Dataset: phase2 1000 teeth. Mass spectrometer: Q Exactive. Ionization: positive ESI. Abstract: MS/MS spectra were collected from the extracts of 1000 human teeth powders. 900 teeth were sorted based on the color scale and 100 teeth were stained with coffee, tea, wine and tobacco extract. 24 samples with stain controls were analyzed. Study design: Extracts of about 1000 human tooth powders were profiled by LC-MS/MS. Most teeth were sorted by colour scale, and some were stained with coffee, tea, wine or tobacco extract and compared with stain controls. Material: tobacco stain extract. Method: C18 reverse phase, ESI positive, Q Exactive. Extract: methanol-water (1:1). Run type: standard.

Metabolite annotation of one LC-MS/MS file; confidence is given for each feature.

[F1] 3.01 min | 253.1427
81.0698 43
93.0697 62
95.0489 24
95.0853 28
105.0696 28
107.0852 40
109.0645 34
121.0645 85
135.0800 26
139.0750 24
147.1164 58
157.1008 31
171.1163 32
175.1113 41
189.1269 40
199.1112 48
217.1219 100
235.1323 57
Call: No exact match. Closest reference: Burrodin, C=C1C(=O)OC2CC(C)C3C(O)CC(=O)C3(C)CC12 ([M+H]+ 265.1434), shifted by -12.0000 (-C). Ion C14H21O4+, neutral C14H20O4. The formula is firmer than the structure.
Fragment ions: m/z 81.0698 C6H9+ (loss of C8H12O4) | m/z 93.0697 C7H9+ (loss of C7H12O4) | m/z 95.0489 C6H7O+ (loss of C8H14O3) | m/z 95.0853 C7H11+ (loss of C7H10O4) | m/z 105.0696 C8H9+ (loss of C6H12O4) | m/z 107.0852 C8H11+ (loss of C6H10O4) | m/z 109.0645 C7H9O+ (loss of C7H12O3) | m/z 121.0645 C8H9O+ (loss of C6H12O3) | m/z 135.0800 C9H11O+ (loss of C5H10O3) | m/z 147.1164 C11H15+ (loss of C3H6O4) | m/z 157.1008 C12H13+ (loss of C2H8O4) | m/z 171.1163 C13H15+ (loss of CH6O4) | m/z 175.1113 C12H15O+ (loss of C2H6O3) | m/z 189.1269 C13H17O+ (loss of CH2O2 + H2O) | m/z 199.1112 C14H15O+ (loss of 3 H2O) | m/z 217.1219 C14H17O2+ (loss of 2 H2O) | m/z 235.1323 C14H19O3+ (loss of H2O)

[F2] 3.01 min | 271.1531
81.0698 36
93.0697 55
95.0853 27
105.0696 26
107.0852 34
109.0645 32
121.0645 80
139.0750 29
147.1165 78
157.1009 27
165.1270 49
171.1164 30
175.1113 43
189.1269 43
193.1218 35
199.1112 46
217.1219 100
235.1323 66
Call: Composition C14H23O5+; not identified further.
Fragment ions: m/z 81.0698 C6H9+ (loss of C8H14O5) | m/z 93.0697 C7H9+ (loss of C7H14O5) | m/z 95.0853 C7H11+ (loss of C7H12O5) | m/z 105.0696 C8H9+ (loss of C6H14O5) | m/z 107.0852 C8H11+ (loss of C6H12O5) | m/z 109.0645 C7H9O+ (loss of C7H14O4) | m/z 121.0645 C8H9O+ (loss of C6H14O4) | m/z 139.0750 C8H11O2+ (loss of C6H12O3) | m/z 147.1165 C11H15+ (loss of C3H8O5) | m/z 157.1009 C12H13+ (loss of C2H10O5) | m/z 165.1270 C11H17O+ (loss of C3H6O4) | m/z 171.1164 C13H15+ (loss of CH8O5) | m/z 175.1113 C12H15O+ (loss of C2H8O4) | m/z 189.1269 C13H17O+ (loss of CH6O4) | m/z 193.1218 C12H17O2+ (loss of C2H6O3) | m/z 199.1112 C14H15O+ (loss of H8O4) | m/z 217.1219 C14H17O2+ (loss of 3 H2O) | m/z 235.1323 C14H19O3+ (loss of 2 H2O)

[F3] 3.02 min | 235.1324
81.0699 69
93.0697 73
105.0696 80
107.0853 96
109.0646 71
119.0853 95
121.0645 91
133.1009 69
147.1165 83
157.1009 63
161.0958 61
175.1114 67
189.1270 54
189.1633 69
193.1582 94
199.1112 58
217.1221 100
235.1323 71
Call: Composition C14H19O3+; not identified further. Possibly an in-source product of F1.
Fragment ions: m/z 81.0699 C6H9+ (loss of C8H10O3) | m/z 93.0697 C7H9+ (loss of C7H10O3) | m/z 105.0696 C8H9+ (loss of C6H10O3) | m/z 107.0853 C8H11+ (loss of C6H8O3) | m/z 109.0646 C7H9O+ (loss of C7H10O2) | m/z 119.0853 C9H11+ (loss of C5H8O3) | m/z 121.0645 C8H9O+ (loss of C6H10O2) | m/z 133.1009 C10H13+ (loss of C4H6O3) | m/z 147.1165 C11H15+ (loss of C3H4O3) | m/z 157.1009 C12H13+ (loss of C2H6O3) | m/z 161.0958 C11H13O+ (loss of C3H6O2) | m/z 175.1114 C12H15O+ (loss of C2H4O2) | m/z 189.1270 C13H17O+ (loss of CH2O2) | m/z 199.1112 C14H15O+ (loss of 2 H2O) | m/z 217.1221 C14H17O2+ (loss of H2O) | m/z 235.1323 precursor

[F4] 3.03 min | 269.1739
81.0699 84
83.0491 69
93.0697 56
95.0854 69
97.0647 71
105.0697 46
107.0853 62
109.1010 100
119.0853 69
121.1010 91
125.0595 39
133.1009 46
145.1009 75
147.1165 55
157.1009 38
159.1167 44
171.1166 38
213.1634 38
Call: Composition C15H25O4+; not identified further.
Fragment ions: m/z 81.0699 C6H9+ (loss of C9H16O4) | m/z 83.0491 C5H7O+ (loss of C10H18O3) | m/z 93.0697 C7H9+ (loss of C8H16O4) | m/z 95.0854 C7H11+ (loss of C8H14O4) | m/z 97.0647 C6H9O+ (loss of C9H16O3) | m/z 105.0697 C8H9+ (loss of C7H16O4) | m/z 107.0853 C8H11+ (loss of C7H14O4) | m/z 109.1010 C8H13+ (loss of C7H12O4) | m/z 119.0853 C9H11+ (loss of C6H14O4) | m/z 121.1010 C9H13+ (loss of C6H12O4) | m/z 125.0595 C7H9O2+ (loss of C8H16O2) | m/z 133.1009 C10H13+ (loss of C5H12O4) | m/z 145.1009 C11H13+ (loss of C4H12O4) | m/z 147.1165 C11H15+ (loss of C4H10O4) | m/z 157.1009 C12H13+ (loss of C3H12O4) | m/z 159.1167 C12H15+ (loss of C3H10O4) | m/z 171.1166 C13H15+ (loss of C2H10O4)

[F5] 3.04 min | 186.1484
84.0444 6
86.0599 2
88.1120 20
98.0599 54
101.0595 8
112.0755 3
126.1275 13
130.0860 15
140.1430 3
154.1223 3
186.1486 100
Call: Composition C10H20NO2+; not identified further.
Fragment ions: m/z 84.0444 C4H6NO+ (loss of C6H14O) | m/z 86.0599 C4H8NO+ (loss of C6H12O) | m/z 88.1120 C5H14N+ (loss of C5H6O2) | m/z 98.0599 C5H8NO+ (loss of C5H12O) | m/z 101.0595 C5H9O2+ (loss of C5H11N) | m/z 112.0755 C6H10NO+ (loss of C4H10O) | m/z 126.1275 C8H16N+ (loss of C2H4O2) | m/z 130.0860 C6H12NO2+ (loss of C4H8) | m/z 140.1430 C9H18N+ (loss of CH2O2) | m/z 154.1223 C9H16NO+ (loss of CH4O) | m/z 186.1486 precursor

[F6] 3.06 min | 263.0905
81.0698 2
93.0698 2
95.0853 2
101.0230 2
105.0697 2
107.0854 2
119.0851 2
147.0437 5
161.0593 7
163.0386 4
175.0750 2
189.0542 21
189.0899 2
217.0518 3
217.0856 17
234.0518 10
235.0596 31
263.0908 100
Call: Composition C14H15O5+; not identified further.
Fragment ions: m/z 81.0698 C6H9+ (loss of C8H6O5) | m/z 93.0698 C7H9+ (loss of C7H6O5) | m/z 95.0853 C7H11+ (loss of C7H4O5) | m/z 101.0230 C4H5O3+ (loss of C10H10O2) | m/z 105.0697 C8H9+ (loss of C6H6O5) | m/z 107.0854 C8H11+ (loss of C6H4O5) | m/z 119.0851 C9H11+ (loss of C5H4O5) | m/z 147.0437 C9H7O2+ (loss of C5H8O3) | m/z 161.0593 C10H9O2+ (loss of C4H6O3) | m/z 163.0386 C9H7O3+ (loss of C5H8O2) | m/z 175.0750 C11H11O2+ (loss of C3H4O3) | m/z 189.0542 C11H9O3+ (loss of C3H6O2) | m/z 189.0899 C12H13O2+ (loss of C2H2O3) | m/z 217.0856 C13H13O3+ (loss of CH2O2) | m/z 234.0518 C12H10O5+• | m/z 235.0596 C12H11O5+ (loss of C2H4) | m/z 263.0908 precursor

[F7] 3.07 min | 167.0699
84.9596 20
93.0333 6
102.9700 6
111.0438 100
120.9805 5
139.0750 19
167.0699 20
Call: Composition C9H11O3+; not identified further. Likely class: Organooxygen compounds.
Fragment ions: m/z 93.0333 C6H5O+ (loss of C3H6O2) | m/z 111.0438 C6H7O2+ (loss of C3H4O) | m/z 139.0750 C8H11O2+ (loss of CO) | m/z 167.0699 precursor

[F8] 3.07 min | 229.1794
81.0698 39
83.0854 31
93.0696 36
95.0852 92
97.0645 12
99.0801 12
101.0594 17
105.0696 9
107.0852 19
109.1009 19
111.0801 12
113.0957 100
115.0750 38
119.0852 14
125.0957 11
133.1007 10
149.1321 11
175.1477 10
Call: C13H25O3+; most likely C13H24O3 as [M+H]+. No structure assigned.
Fragment ions: m/z 81.0698 C6H9+ (loss of C7H16O3) | m/z 83.0854 C6H11+ (loss of C7H14O3) | m/z 93.0696 C7H9+ (loss of C6H16O3) | m/z 95.0852 C7H11+ (loss of C6H14O3) | m/z 97.0645 C6H9O+ (loss of C7H16O2) | m/z 99.0801 C6H11O+ (loss of C7H14O2) | m/z 101.0594 C5H9O2+ (loss of C8H16O) | m/z 105.0696 C8H9+ (loss of C5H16O3) | m/z 107.0852 C8H11+ (loss of C5H14O3) | m/z 109.1009 C8H13+ (loss of C5H12O3) | m/z 111.0801 C7H11O+ (loss of C6H14O2) | m/z 113.0957 C7H13O+ (loss of C6H12O2) | m/z 115.0750 C6H11O2+ (loss of C7H14O) | m/z 119.0852 C9H11+ (loss of C4H14O3) | m/z 125.0957 C8H13O+ (loss of C5H12O2) | m/z 133.1007 C10H13+ (loss of C3H12O3) | m/z 149.1321 C11H17+ (loss of C2H8O3) | m/z 175.1477 C13H19+ (loss of 3 H2O)

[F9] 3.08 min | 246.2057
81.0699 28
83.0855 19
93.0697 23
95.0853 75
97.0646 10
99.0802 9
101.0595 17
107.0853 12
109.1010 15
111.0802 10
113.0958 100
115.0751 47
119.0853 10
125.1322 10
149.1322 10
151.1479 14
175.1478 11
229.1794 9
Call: Composition C13H28NO3+; not identified further.
Fragment ions: m/z 81.0699 C6H9+ (loss of C7H19NO3) | m/z 83.0855 C6H11+ (loss of C7H17NO3) | m/z 93.0697 C7H9+ (loss of C6H19NO3) | m/z 95.0853 C7H11+ (loss of C6H17NO3) | m/z 97.0646 C6H9O+ (loss of C7H19NO2) | m/z 99.0802 C6H11O+ (loss of C7H17NO2) | m/z 101.0595 C5H9O2+ (loss of C8H19NO) | m/z 107.0853 C8H11+ (loss of C5H17NO3) | m/z 109.1010 C8H13+ (loss of C5H15NO3) | m/z 111.0802 C7H11O+ (loss of C6H17NO2) | m/z 113.0958 C7H13O+ (loss of C6H15NO2) | m/z 115.0751 C6H11O2+ (loss of C7H17NO) | m/z 119.0853 C9H11+ (loss of C4H17NO3) | m/z 125.1322 C9H17+ (loss of C4H11NO3) | m/z 149.1322 C11H17+ (loss of C2H11NO3) | m/z 151.1479 C11H19+ (loss of C2H9NO3) | m/z 175.1478 C13H19+ (loss of H9NO3) | m/z 229.1794 C13H25O3+ (loss of NH3)

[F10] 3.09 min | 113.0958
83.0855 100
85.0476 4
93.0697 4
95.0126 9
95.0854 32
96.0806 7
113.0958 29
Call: Composition C7H13O+; not identified further. Possibly an in-source product of F8.
Fragment ions: m/z 83.0855 C6H11+ (loss of CH2O) | m/z 95.0854 C7H11+ (loss of H2O) | m/z 113.0958 precursor

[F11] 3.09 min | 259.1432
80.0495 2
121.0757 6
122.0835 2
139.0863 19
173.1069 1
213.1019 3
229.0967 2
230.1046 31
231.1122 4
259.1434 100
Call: C15H19N2O2+; most likely C15H18N2O2 as [M+H]+. No structure assigned.
Fragment ions: m/z 80.0495 C5H6N+ (loss of C10H13NO2) | m/z 121.0757 C7H9N2+ (loss of C8H10O2) | m/z 139.0863 C7H11N2O+ (loss of C8H8O) | m/z 173.1069 C11H13N2+ (loss of C4H6O2) | m/z 213.1019 C13H13N2O+ (loss of C2H6O) | m/z 229.0967 C13H13N2O2+ (loss of C2H6) | m/z 230.1046 C13H14N2O2+• | m/z 231.1122 C13H15N2O2+ (loss of C2H4) | m/z 259.1434 precursor

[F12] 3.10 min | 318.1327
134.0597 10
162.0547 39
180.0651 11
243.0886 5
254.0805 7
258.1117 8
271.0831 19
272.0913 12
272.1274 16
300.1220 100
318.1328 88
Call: C17H20NO5+; most likely C17H19NO5 as [M+H]+. No structure assigned.
Fragment ions: m/z 134.0597 C8H8NO+ (loss of C9H12O4) | m/z 162.0547 C9H8NO2+ (loss of C8H12O3) | m/z 180.0651 C9H10NO3+ (loss of C8H10O2) | m/z 254.0805 C15H12NO3+ (loss of C2H8O2) | m/z 258.1117 C15H16NO3+ (loss of C2H4O2) | m/z 271.0831 C15H13NO4+• | m/z 272.0913 C15H14NO4+ (loss of C2H6O) | m/z 272.1274 C16H18NO3+ (loss of CH2O2) | m/z 300.1220 C17H18NO4+ (loss of H2O) | m/z 318.1328 precursor
Chance of each structure for C17H19NO5 [M+H]+: CCOc1cc(C2CC(=O)NC3=C2C(=O)OC3(C)C)ccc1O (in silico) 21% | other 79%
